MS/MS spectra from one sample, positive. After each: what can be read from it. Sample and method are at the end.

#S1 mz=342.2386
98.0600 7 C5H8NO+
114.0913 24 C6H12NO+
130.1590 4 C8H20N+
131.1179 55 C6H15N2O+
132.1019 4
152.1070 40 C9H14NO+
176.1069 18 C11H14NO+
194.1175 100 C11H16NO2+
212.1281 99 C11H18NO3+
342.2385 19 C17H32N3O4+ precursor
Assignment: Likely formula C17H31N3O4 ([M+H]+, ion C17H32N3O4+). Confidence 0.74. RT = 178 s

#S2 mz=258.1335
95.0491 16 C6H7O+
111.0440 13 C6H7O2+
112.0757 57 C6H10NO+
128.0706 13 C6H10NO2+
130.0862 14 C6H12NO2+
194.1174 15 C11H16NO2+ (CH2O2 + H2O lost)
212.1280 21 C11H18NO3+ (CH2O2 lost)
222.1125 29 C12H16NO3+ (2 H2O lost)
240.1230 100 C12H18NO4+ (H2O lost)
258.1312 15 C12H20NO5+ precursor
Assignment: Ion formula C12H20NO5+; adduct and structure open. Confidence 1.00. RT = 179 s

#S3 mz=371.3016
96.0807 11 C6H10N+
114.0913 20 C6H12NO+
128.1069 30 C7H14NO+
130.1590 15 C8H20N+
145.1335 16 C7H17N2O+
227.1755 9 C12H23N2O2+
240.1706 12 C12H22N3O2+
241.1910 21 C13H25N2O2+
258.2177 26 C13H28N3O2+
371.3021 100 C19H39N4O3+ precursor
Assignment: Likely formula C19H38N4O3 ([M+H]+, ion C19H39N4O3+). Likely class: Carboxylic acids and derivatives. Confidence 0.95. RT = 182 s

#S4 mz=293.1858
111.0441 20 C6H7O2+
111.0804 26 C7H11O+
123.0804 44
134.0964 36 C9H12N+
149.0962 9 C10H13O+
153.0910 12 C9H13O2+
162.0913 100 C10H12NO+
261.1354 10 C15H19NO3+•
275.1382 10
293.1859 87 C16H25N2O3+ precursor
Assignment: Likely formula C16H24N2O3 ([M+H]+, ion C16H25N2O3+). Confidence 0.83. RT = 182 s

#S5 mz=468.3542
114.0913 29 C6H12NO+
130.1590 10 C8H20N+
131.1178 13 C6H15N2O+
208.1332 16 C12H18NO2+
225.1598 45 C12H21N2O2+
227.1754 21 C12H23N2O2+
244.2020 78 C12H26N3O2+
338.2439 21 C18H32N3O3+
450.3437 23 C24H44N5O3+ (H2O lost)
468.3545 100 C24H46N5O4+ precursor
Assignment: Ion formula C24H46N5O4+; adduct and structure open. Confidence 0.94. RT = 182 s

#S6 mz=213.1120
107.0855 38 C8H11+
111.0804 100 C7H11O+
123.0803 98
125.0960 23 C8H13O+ (C3H4O3 lost)
135.0803 32 C9H11O+ (C2H6O3 lost)
149.0961 25 C10H13O+ (CH2O2 + H2O lost)
153.0909 33 C9H13O2+ (C2H4O2 lost)
155.0702 41 C8H11O3+ (C3H6O lost)
177.0909 32 C11H13O2+ (2 H2O lost)
195.1014 20 C11H15O3+ (H2O lost)
Assignment: Ion formula C11H17O4+; adduct and structure open. Confidence 1.00. RT = 182 s

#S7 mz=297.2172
84.0808 2
121.1012 2
138.1276 3
166.1226 89 C10H16NO+
279.2066 22 C16H27N2O2+ (H2O lost)
297.2172 100 C16H29N2O3+ precursor
Assignment: Ion formula C16H29N2O3+; adduct and structure open. Confidence 0.99. RT = 184 s

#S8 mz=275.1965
85.0648 18 C5H9O+
102.0913 9 C5H12NO+
112.0756 9 C6H10NO+
114.0913 100 C6H12NO+
129.0909 23 C7H13O2+
146.1174 76 C7H16NO2+
228.1594 19 C12H22NO3+ (CH5NO lost)
257.1858 17 C13H25N2O3+ (H2O lost)
258.1699 56 C13H24NO4+ (NH3 lost)
275.1965 86 C13H27N2O4+ precursor
Assignment: Ion formula C13H27N2O4+; adduct and structure open. Confidence 1.00. RT = 187 s

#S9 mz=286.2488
96.0807 5 C6H10N+
114.0913 26 C6H12NO+
142.1225 3
156.1383 83 C9H18NO+
173.1648 41 C9H21N2O+
209.1649 2
227.1753 6 C12H23N2O2+ (C3H9N lost)
268.2382 6 C15H30N3O+ (H2O lost)
269.2223 32 C15H29N2O2+ (NH3 lost)
286.2487 100 C15H32N3O2+ precursor
Assignment: Likely formula C15H31N3O2 ([M+H]+, ion C15H32N3O2+). Confidence 0.99. RT = 188 s.
Structure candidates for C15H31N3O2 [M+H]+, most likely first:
6-amino-N-[6-oxo-6-(propylamino)hexyl]hexanamide, CCCNC(=O)CCCCCNC(=O)CCCCCN, p=30%
something else, p=70%

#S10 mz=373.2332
114.0914 68 C6H12NO+
132.1018 8 C6H14NO2+
182.1176 7 C10H16NO2+
206.1171 8
224.1282 39 C12H18NO3+
228.1594 35 C12H22NO3+
242.1381 7 C12H20NO4+
257.1861 9 C13H25N2O3+
355.2195 17
373.2325 100 C18H33N2O6+ precursor
Assignment: Likely formula C18H32N2O6 ([M+H]+, ion C18H33N2O6+). Confidence 0.85. RT = 189 s.
Structure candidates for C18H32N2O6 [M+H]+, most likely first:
O=C(O)CCCCCNC(=O)CCCCC(=O)NCCCCCC(=O)O, p=38%
6-[2-(5-carboxypentylcarbamoyl)pentanoylamino]hexanoic acid, CCCC(C(=O)NCCCCCC(=O)O)C(=O)NCCCCCC(=O)O, p=8%
something else, p=54%

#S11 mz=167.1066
84.9597 35
93.0698 44 C7H9+ (C3H6O2 lost)
97.0284 41 C5H5O2+ (C5H10 lost)
107.0855 48 C8H11+ (C2H4O2 lost)
109.0647 24 C7H9O+ (C3H6O lost)
111.0803 27 C7H11O+ (C3H4O lost)
121.1011 100
139.0752 23 C8H11O2+ (C2H4 lost)
149.0960 60 C10H13O+ (H2O lost)
167.1065 33 C10H15O2+ precursor
Assignment: Ion formula C10H15O2+; adduct and structure open. Confidence 1.00. RT = 190 s

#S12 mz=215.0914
81.0699 54 C6H9+
109.0647 100 C7H9O+
114.0912 14
123.0802 10
137.0595 38 C8H9O2+ (C2H6O3 lost)
151.0752 19 C9H11O2+ (CH2O2 + H2O lost)
155.0700 51 C8H11O3+ (C2H4O2 lost)
169.0857 21 C9H13O3+ (CH2O2 lost)
179.0700 33 C10H11O3+ (2 H2O lost)
197.0806 11 C10H13O4+ (H2O lost)
Assignment: Ion formula C10H15O5+; adduct and structure open. Confidence 1.00. RT = 191 s

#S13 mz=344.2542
86.0600 19 C4H8NO+
96.0806 8 C6H10N+
101.0595 22 C5H9O2+
114.0912 30 C6H12NO+
118.0860 16 C5H12NO2+
214.1434 53 C11H20NO3+
227.1751 12 C12H23N2O2+
231.1701 33 C11H23N2O3+
327.2274 22 C17H31N2O4+ (NH3 lost)
344.2540 100 C17H34N3O4+ precursor
Assignment: Likely formula C17H33N3O4 ([M+H]+, ion C17H34N3O4+). Confidence 0.99. RT = 192 s.
Structure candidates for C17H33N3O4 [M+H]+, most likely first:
NCCCCCC(=O)NCCCCCC(=O)NCCCCC(=O)O (in silico), p=14%
CC(C)C(NC(=O)CCCCCNC(=O)CCCCCN)C(=O)O (in silico), p=3%
something else, p=83%

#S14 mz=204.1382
81.0700 3 C6H9+
109.0648 24 C7H9O+ (C6H9N lost)
111.0441 2
123.0804 5
141.0909 3
160.1120 14 C11H14N+ (C2H4O lost)
161.1199 6
162.1277 83 C11H16N+ (C2H2O lost)
169.0859 18
204.1383 100 C13H18NO+ precursor
Assignment: Tentative composition C13H18NO+. Confidence 0.81. RT = 195 s

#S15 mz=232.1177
101.0597 27 C5H9O2+
109.0647 53 C7H9O+
114.0913 100
115.0753 14 C6H11O2+
123.0803 11
132.1018 23
155.0701 91 C8H11O3+ (C2H7NO2 lost)
169.0858 75 C9H13O3+ (CH5NO2 lost)
179.0701 10 C10H11O3+ (2 H2O + NH3 lost)
215.0914 26 C10H15O5+ (NH3 lost)
Assignment: Ion formula C10H18NO5+; adduct and structure open. Confidence 0.98. RT = 196 s

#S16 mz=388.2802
85.0648 10 C5H9O+
114.0912 15 C6H12NO+
162.1123 18 C7H16NO3+
227.1752 8 C12H23N2O2+
257.1857 7 C13H25N2O3+
258.1698 39 C13H24NO4+
275.1963 25 C13H27N2O4+
370.2697 12 C19H36N3O4+ (H2O lost)
371.2537 14 C19H35N2O5+ (NH3 lost)
388.2804 100 C19H38N3O5+ precursor
Assignment: Likely formula C19H37N3O5 ([M+H]+, ion C19H38N3O5+). Confidence 0.98. RT = 196 s

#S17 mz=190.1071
81.0699 3
85.0648 26 C5H9O+
109.0647 13 C7H9O+ (CH7NO3 lost)
113.0596 15 C6H9O2+ (C2H7NO2 lost)
127.0752 100 C7H11O2+ (CH5NO2 lost)
137.0596 7 C8H9O2+ (2 H2O + NH3 lost)
149.0233 7
155.0701 63 C8H11O3+ (H2O + NH3 lost)
173.0807 35 C8H13O4+ (NH3 lost)
Assignment: Ion formula C8H16NO4+; adduct and structure open. Confidence 1.00. RT = 197 s

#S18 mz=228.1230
86.0601 13 C4H8NO+
96.0807 100 C6H10N+
97.0647 9 C6H9O+
97.0840 12
114.0549 30 C5H8NO2+
114.0913 91 C6H12NO+
182.1174 25 C10H16NO2+ (CH2O2 lost)
200.1280 22 C10H18NO3+ (CO lost)
210.1123 44 C11H16NO3+ (H2O lost)
228.1246 15 C11H18NO4+ precursor
Assignment: Ion formula C11H18NO4+; adduct and structure open. Likely class: Fatty Acyls. Confidence 1.00. RT = 198 s

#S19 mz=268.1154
113.0597 1 C6H9O2+
137.0209 5 C5H6NaO3+
154.0839 27 C6H13NNaO2+
208.1333 1
209.1162 1
222.1489 1
250.1068 1
250.1435 1
250.1794 1
268.1156 100 C11H19NNaO5+ precursor
Assignment: Likely formula C11H19NO5 ([M+Na]+, ion C11H19NNaO5+). Confidence 0.95. RT = 198 s

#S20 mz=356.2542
84.0808 17 C5H10N+
96.0807 8 C6H10N+
114.0913 39 C6H12NO+
215.1755 7 C11H23N2O2+
225.1597 14 C12H21N2O2+
227.1753 7 C12H23N2O2+
310.2487 6 C17H32N3O2+ (CH2O2 lost)
320.2332 12 C18H30N3O2+ (2 H2O lost)
338.2437 64 C18H32N3O3+ (H2O lost)
356.2540 100 C18H34N3O4+ precursor
Assignment: Ion formula C18H34N3O4+; adduct and structure open. Confidence 0.99. RT = 198 s

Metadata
Source given for the study: environmental samples
Mass spectrometer: Q Exactive
Preparation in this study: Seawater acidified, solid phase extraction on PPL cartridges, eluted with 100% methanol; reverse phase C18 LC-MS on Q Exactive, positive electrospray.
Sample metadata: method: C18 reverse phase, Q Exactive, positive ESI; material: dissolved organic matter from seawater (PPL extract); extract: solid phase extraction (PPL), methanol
Project: Lab ETNP 2017 and 2018
Keywords: DOM, marine metabolomes
Accession: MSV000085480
